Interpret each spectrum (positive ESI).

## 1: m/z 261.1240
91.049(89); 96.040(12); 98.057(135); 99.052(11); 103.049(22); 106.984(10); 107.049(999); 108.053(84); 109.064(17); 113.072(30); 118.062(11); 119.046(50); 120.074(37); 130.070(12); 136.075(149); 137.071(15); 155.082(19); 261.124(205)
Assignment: Formula C14H16N2O3, ion [M+H]+. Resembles cyclo(tyrosyl-prolyl) (O=C1C(Cc2ccc(O)cc2)N=C(O)C2CCCN12) but not peak for peak; possibly an isomer. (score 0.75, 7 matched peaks). Retention 343 s.
Peak formulas, by exact mass: 91.049 C2H7N2O2+ (C12H10O lost); 107.049 C7H7O+ (C7H10N2O2 lost); 113.072 C5H9N2O+ (C9H8O2 lost); 136.075 C8H10NO+ (C6H7NO2 lost); 137.071 C7H9N2O+ (C7H8O2 lost); 155.082 C7H11N2O2+ (C7H6O lost); 261.124 precursor

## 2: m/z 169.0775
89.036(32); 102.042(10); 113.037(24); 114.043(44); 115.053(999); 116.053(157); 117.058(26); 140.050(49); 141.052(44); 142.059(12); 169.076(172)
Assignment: Ion C11H9N2+, likely [M+H]+ of C11H8N2; structure open. Retention 382 s.
Structure candidates for C11H8N2 [M+H]+, most likely first: Norharman, c1ccc2c(c1)[nH]c1cnccc12 0.06; Carboline, c1ccc2c(c1)[nH]c1ncccc12 0.05; other 0.89
Peak formulas, by exact mass: 115.053 C9H7+ (C2H2N2 lost); 140.050 C10H6N+ (CH3N lost); 169.076 precursor

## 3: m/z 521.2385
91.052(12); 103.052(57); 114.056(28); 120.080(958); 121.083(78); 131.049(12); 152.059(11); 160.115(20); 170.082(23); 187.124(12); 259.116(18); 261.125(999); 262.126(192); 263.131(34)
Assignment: Ion formula C28H33N4O6+; adduct and structure open. Likely class: Carboxylic acids and derivatives. Retention 406 s.
Peak formulas, by exact mass: 103.052 C8H7+; 120.080 C8H10N+

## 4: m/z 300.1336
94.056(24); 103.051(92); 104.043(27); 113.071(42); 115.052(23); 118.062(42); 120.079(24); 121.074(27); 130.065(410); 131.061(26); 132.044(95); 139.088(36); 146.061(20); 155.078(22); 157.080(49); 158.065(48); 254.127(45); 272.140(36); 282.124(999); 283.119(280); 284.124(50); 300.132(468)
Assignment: Ion C16H18N3O3+, likely [M+H]+ of C16H17N3O3; structure open. Retention 445 s.
Structure candidates for C16H17N3O3 [M+H]+, most likely first: O=C1C2CC3(O)c4ccccc4NC3N2C(=O)C2CCCN12 0.48; other 0.52
Peak formulas, by exact mass: 103.051 C3H7N2O2+ (C13H11NO lost); 113.071 C5H9N2O+ (C11H9NO2 lost); 130.065 C9H8N+ (C7H10N2O3 lost); 132.044 C8H6NO+ (C8H12N2O2 lost); 254.127 C15H16N3O+ (CH2O2 lost); 282.124 C16H16N3O2+ (H2O lost)

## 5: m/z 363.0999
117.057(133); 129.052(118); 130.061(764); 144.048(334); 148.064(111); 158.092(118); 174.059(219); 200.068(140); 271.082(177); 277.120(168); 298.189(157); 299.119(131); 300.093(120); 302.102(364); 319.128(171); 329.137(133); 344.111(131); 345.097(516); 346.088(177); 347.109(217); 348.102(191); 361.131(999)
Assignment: Not annotated. Retention 479 s.

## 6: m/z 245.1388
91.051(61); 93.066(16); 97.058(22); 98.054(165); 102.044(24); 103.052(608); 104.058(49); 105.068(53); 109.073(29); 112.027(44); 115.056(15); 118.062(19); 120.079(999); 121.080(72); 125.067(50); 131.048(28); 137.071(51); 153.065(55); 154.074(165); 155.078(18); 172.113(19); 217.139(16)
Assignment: No annotation. Retention 502 s.

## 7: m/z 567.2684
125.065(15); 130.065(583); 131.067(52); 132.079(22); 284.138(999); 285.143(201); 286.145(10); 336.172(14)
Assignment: Ion formula C32H35N6O4+; adduct and structure open. Likely class: Carboxylic acids and derivatives. Retention 519 s.
Peak formulas, by exact mass: 130.065 C9H8N+; 284.138 C16H18N3O2+

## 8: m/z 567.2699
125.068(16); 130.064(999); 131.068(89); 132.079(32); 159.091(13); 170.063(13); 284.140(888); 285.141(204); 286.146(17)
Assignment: Ion formula C32H35N6O4+; adduct and structure open. Likely class: Carboxylic acids and derivatives. Retention 559 s.
Peak formulas, by exact mass: 130.064 C9H8N+

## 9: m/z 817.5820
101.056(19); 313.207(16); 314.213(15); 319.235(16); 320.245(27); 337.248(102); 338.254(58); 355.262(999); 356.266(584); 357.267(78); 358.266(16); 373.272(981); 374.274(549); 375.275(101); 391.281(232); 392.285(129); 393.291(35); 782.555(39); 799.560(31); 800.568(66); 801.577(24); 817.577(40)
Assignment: Ion formula C48H81O10+; adduct and structure open. Likely class: Steroids and steroid derivatives. Retention 814 s.
Structure candidates for C24H40O5 [2M+H]+, most likely first: cholic acid, CC(CCC(=O)O)C1CCC2C3C(O)CC4CC(O)CCC4(C)C3CC(O)C12C 0.30; other 0.70
Peak formulas, by exact mass: 337.248 C24H33O+; 355.262 C24H35O2+; 373.272 C24H37O3+; 375.275 C20H39O6+; 391.281 C24H39O4+; 817.577 precursor

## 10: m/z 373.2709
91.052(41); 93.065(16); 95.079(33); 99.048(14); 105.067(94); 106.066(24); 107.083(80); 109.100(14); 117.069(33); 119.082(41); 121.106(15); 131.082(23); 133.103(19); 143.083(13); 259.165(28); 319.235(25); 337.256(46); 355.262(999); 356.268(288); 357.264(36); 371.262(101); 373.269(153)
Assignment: Ion C24H37O3+, likely [M+H]+ of C24H36O3; structure open. Retention 815 s.
Peak formulas, by exact mass: 91.052 C7H7+; 355.262 C24H35O2+ (H2O lost)

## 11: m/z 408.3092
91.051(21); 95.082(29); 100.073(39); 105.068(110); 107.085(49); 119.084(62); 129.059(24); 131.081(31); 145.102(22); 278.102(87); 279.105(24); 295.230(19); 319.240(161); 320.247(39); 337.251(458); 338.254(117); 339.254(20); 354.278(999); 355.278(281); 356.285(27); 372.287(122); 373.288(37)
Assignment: Ion C24H42NO4+, likely [M+H]+ of C24H41NO4; structure open. Retention 865 s.
Structure candidates for C24H41NO4 [M+H]+, most likely first: CC(CCC(N)=O)C1CCC2C3C(O)CC4CC(O)CCC4(C)C3CC(O)C12C 0.20; CC(CCC(N)=O)C1CCC2C3C(O)C(O)C4CC(O)CCC4(C)C3CCC12C (in silico) 0.03; other 0.77
Peak formulas, by exact mass: 105.068 C8H9+; 107.085 C8H11+; 119.084 C9H11+; 319.240 C24H31+ (H11NO4 lost); 337.251 C24H33O+ (H9NO3 lost); 354.278 C24H36NO+ (3 H2O lost); 372.287 C24H38NO2+ (2 H2O lost)

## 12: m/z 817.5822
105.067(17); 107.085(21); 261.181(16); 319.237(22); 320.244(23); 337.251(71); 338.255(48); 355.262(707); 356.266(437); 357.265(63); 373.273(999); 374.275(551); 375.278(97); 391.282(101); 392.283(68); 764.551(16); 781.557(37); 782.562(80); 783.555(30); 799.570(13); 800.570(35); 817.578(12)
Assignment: Ion formula C48H81O10+; adduct and structure open. Retention 874 s.
Structure candidates for C24H40O5 [2M+H]+, most likely first: cholic acid, CC(CCC(=O)O)C1CCC2C3C(O)CC4CC(O)CCC4(C)C3CC(O)C12C 0.30; other 0.70
Peak formulas, by exact mass: 337.251 C24H33O+; 355.262 C24H35O2+; 373.273 C24H37O3+; 391.282 C24H39O4+; 817.578 precursor

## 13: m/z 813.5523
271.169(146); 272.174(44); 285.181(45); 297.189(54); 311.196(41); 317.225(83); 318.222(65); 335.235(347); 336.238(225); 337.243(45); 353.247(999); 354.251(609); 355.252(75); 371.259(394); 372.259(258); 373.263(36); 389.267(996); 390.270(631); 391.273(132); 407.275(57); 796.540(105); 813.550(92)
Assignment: Ion formula C48H77O10+; adduct and structure open. Retention 902 s.
Peak formulas, by exact mass: 271.169 C18H23O2+; 285.181 C19H25O2+; 297.189 C13H29O7+; 311.196 C21H27O2+; 317.225 C24H29+; 335.235 C24H31O+; 353.247 C24H33O2+; 371.259 C24H35O3+; 389.267 C24H37O4+; 813.550 precursor

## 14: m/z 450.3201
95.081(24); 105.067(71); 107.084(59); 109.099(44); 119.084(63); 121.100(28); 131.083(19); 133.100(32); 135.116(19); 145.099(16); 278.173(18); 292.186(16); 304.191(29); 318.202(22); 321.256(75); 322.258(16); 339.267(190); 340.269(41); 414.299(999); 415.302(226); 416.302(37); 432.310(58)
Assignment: Ion formula C26H44NO5+; adduct and structure open. Retention 921 s.
Peak formulas, by exact mass: 107.084 C8H11+; 109.099 C8H13+; 119.084 C9H11+; 321.256 C24H33+ (C2H11NO5 lost); 339.267 C24H35O+ (C2H9NO4 lost); 414.299 C26H40NO3+ (2 H2O lost); 432.310 C26H42NO4+ (H2O lost)

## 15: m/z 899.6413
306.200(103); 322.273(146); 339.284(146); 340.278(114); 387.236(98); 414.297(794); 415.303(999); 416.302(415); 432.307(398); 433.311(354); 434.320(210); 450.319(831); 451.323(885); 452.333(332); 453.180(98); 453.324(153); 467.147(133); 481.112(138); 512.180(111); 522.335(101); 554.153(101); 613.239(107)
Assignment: Ion formula C52H87N2O10+; adduct and structure open. Retention 923 s.
Structure candidates for C26H43NO5 [2M+H]+, most likely first: glycodeoxycholic acid, CC(CCC(=O)NCC(=O)O)C1CCC2C3CCC4CC(O)CCC4(C)C3CC(O)C12C 0.30; Glycoursodeoxycholic acid, CC(CCC(=O)NCC(=O)O)C1CCC2C3C(O)CC4CC(O)CCC4(C)C3CCC12C 0.09; Glycohyodeoxycholic acid, CC(CCC(=O)NCC(=O)O)C1CCC2C3CC(O)C4CC(O)CCC4(C)C3CCC12C 0.03; other 0.58
Peak formulas, by exact mass: 322.273 C20H36NO2+; 339.284 C21H39O3+; 387.236 C20H35O7+; 414.297 C26H40NO3+; 415.303 C23H43O6+; 432.307 C26H42NO4+; 450.319 C26H44NO5+; 453.324 C32H41N2+; 522.335 C29H48NO7+

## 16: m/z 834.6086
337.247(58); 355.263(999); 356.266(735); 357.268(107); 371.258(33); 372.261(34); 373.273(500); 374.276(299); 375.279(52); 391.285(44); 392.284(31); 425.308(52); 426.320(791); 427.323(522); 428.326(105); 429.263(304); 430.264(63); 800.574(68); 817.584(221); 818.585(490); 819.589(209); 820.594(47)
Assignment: Ion formula C48H84NO10+; adduct and structure open. Retention 987 s.
Peak formulas, by exact mass: 355.263 C24H35O2+; 373.273 C24H37O3+; 391.285 C24H39O4+; 425.308 C21H45O8+; 426.320 C24H44NO5+; 817.584 C48H81O10+ (NH3 lost)

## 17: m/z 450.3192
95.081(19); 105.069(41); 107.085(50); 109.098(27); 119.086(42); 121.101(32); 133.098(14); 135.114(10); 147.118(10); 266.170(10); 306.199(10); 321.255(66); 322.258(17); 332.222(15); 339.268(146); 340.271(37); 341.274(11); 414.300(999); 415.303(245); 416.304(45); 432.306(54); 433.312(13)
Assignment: Ion formula C26H44NO5+; adduct and structure open. Retention 1007 s.
Peak formulas, by exact mass: 105.069 C8H9+; 107.085 C8H11+; 119.086 C9H11+; 321.255 C24H33+ (C2H11NO5 lost); 339.268 C24H35O+ (C2H9NO4 lost); 414.300 C26H40NO3+ (2 H2O lost); 432.306 C26H42NO4+ (H2O lost)

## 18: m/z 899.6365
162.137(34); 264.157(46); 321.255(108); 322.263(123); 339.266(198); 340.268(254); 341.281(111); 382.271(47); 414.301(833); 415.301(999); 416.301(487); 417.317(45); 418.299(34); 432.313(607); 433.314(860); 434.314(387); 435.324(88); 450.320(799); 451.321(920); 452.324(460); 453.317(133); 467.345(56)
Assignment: Ion formula C52H87N2O10+; adduct and structure open. Retention 1009 s.
Peak formulas, by exact mass: 264.157 C15H22NO3+; 382.271 C25H36NO2+; 433.314 C23H45O7+; 450.320 C26H44NO5+

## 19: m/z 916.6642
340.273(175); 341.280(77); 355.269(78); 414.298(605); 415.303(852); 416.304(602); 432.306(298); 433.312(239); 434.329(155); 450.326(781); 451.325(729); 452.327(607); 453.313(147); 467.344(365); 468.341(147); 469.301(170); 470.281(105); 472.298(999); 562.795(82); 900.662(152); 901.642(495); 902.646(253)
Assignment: Ion formula C52H90N3O10+; adduct and structure open. Another ion of the same compound would help confirm this. Retention 1012 s.
Peak formulas, by exact mass: 340.273 C22H34N3+; 415.303 C23H43O6+; 416.304 C28H38N3+; 902.646 C51H88N3O10+ (CH2 lost)

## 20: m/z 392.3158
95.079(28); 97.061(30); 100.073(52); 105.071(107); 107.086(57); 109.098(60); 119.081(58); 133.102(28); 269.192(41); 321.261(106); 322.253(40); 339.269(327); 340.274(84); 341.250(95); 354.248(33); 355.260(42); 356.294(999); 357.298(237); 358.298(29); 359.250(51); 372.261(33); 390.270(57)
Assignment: Ion C24H42NO3+, likely [M+H]+ of C24H41NO3; structure open. Retention 1061 s.
Structure candidates for C24H41NO3 [M+H]+, most likely first: CC(CCC(N)=O)C1CCC2C3CCC4CC(O)CCC4(C)C3CC(O)C12C 0.24; CC(CCC(N)=O)C1CCC2C3C(O)CC4CC(O)CCC4(C)C3CCC12C 0.11; CC(CCC(N)=O)C1CCC2C3CC(O)C4CC(O)CCC4(C)C3CCC12C (in silico) 0.04; other 0.61
Peak formulas, by exact mass: 107.086 C8H11+; 322.253 C23H32N+ (CH10O3 lost); 339.269 C24H35O+ (2 H2O + NH3 lost); 356.294 C24H38NO+ (2 H2O lost)

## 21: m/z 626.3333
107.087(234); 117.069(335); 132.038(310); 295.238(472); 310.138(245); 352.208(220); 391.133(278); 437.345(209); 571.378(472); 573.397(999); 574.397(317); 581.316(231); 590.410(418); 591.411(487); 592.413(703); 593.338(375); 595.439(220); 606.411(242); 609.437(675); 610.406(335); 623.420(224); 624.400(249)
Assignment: No annotation. Retention 1082 s.

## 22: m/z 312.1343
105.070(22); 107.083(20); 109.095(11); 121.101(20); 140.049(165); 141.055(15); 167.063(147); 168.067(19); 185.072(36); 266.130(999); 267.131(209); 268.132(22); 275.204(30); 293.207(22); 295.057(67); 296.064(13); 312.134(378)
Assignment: Ion C17H18N3O3+, likely [M+H]+ of C17H17N3O3; structure open. Retention 1105 s.
Structure candidates for C17H17N3O3 [M+H]+, most likely first: CC(C)C(NC(=O)c1cc2c(cn1)[nH]c1ccccc12)C(=O)O 0.46; other 0.54
Peak formulas, by exact mass: 140.049 C10H6N+ (C7H12N2O3 lost); 266.130 C16H16N3O+ (CH2O2 lost); 312.134 precursor

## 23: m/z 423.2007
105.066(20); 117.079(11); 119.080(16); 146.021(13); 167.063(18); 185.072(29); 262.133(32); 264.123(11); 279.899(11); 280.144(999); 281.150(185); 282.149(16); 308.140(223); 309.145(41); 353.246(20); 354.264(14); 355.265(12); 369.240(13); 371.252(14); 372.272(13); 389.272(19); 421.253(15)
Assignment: Ion C23H27N4O4+, likely [M+H]+ of C23H26N4O4; structure open. Retention 1138 s.
Structure candidates for C23H26N4O4 [M+H]+, most likely first: CCC(C)C(NC(=O)c1cc2c(cn1)[nH]c1ccccc12)C(=O)N1CCCC1C(=O)O 0.18; CC(C)CC(NC(=O)c1cc2c(cn1)[nH]c1ccccc12)C(=O)N1CCCC1C(=O)O 0.15; other 0.67
Peak formulas, by exact mass: 280.144 C17H18N3O+ (C6H9NO3 lost); 308.140 C18H18N3O2+ (C5H9NO2 lost)

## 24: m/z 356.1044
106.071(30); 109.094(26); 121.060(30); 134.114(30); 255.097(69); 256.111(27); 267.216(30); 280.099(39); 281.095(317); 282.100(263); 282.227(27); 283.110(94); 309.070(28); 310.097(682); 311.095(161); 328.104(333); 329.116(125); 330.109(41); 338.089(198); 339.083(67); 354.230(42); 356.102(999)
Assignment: Ion C21H14N3O3+, likely [M+H]+ of C21H13N3O3; structure open. Retention 1143 s.
Structure candidates for C21H13N3O3 [M+H]+, most likely first: O=C(O)c1cc2c([nH]c3ccccc32)c(=O)c(-c2c[nH]c3ccccc23)n1 0.33; Pityriacitrin B, O=C(O)c1cc2c([nH]c3ccccc32)c(C(=O)c2c[nH]c3ccccc23)n1 0.04; other 0.63
Peak formulas, by exact mass: 256.111 C19H14N+ (C2N2O3 lost); 282.100 C19H12N3+ (C2H2O3 lost); 310.097 C20H12N3O+ (CH2O2 lost); 328.104 C20H14N3O2+ (CO lost); 338.089 C21H12N3O2+ (H2O lost); 356.102 precursor

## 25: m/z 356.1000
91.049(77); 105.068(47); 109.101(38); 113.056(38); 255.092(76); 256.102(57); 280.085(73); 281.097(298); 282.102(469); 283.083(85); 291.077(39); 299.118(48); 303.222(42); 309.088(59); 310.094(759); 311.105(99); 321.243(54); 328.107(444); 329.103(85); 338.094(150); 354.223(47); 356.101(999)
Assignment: Ion C21H14N3O3+, likely [M+H]+ of C21H13N3O3; structure open. Retention 1144 s.
Structure candidates for C21H13N3O3 [M+H]+, most likely first: O=C(O)c1cc2c([nH]c3ccccc32)c(=O)c(-c2c[nH]c3ccccc23)n1 0.33; Pityriacitrin B, O=C(O)c1cc2c([nH]c3ccccc32)c(C(=O)c2c[nH]c3ccccc23)n1 0.04; other 0.63
Peak formulas, by exact mass: 255.092 C18H11N2+ (C3H3NO3 lost); 280.085 C19H10N3+ (C2H4O3 lost); 282.102 C19H12N3+ (C2H2O3 lost); 283.083 C19H11N2O+ (C2H3NO2 lost); 291.077 C17H11N2O3+ (C4H3N lost); 310.094 C20H12N3O+ (CH2O2 lost); 328.107 C20H14N3O2+ (CO lost); 338.094 C21H12N3O2+ (H2O lost); 356.101 precursor

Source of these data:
Sample origin: Bacteria (unidentified marine isolate)
MS platform: micrOTOF-Q II
Study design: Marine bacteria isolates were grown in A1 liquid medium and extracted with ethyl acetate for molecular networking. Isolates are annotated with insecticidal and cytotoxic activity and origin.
Extract: ethyl acetate
Material: bacterial culture extract
Insecticidal activity class: C
Method: C18 reverse phase, ESI positive, micrOTOF-Q II
Medium: A1 liquid medium
Data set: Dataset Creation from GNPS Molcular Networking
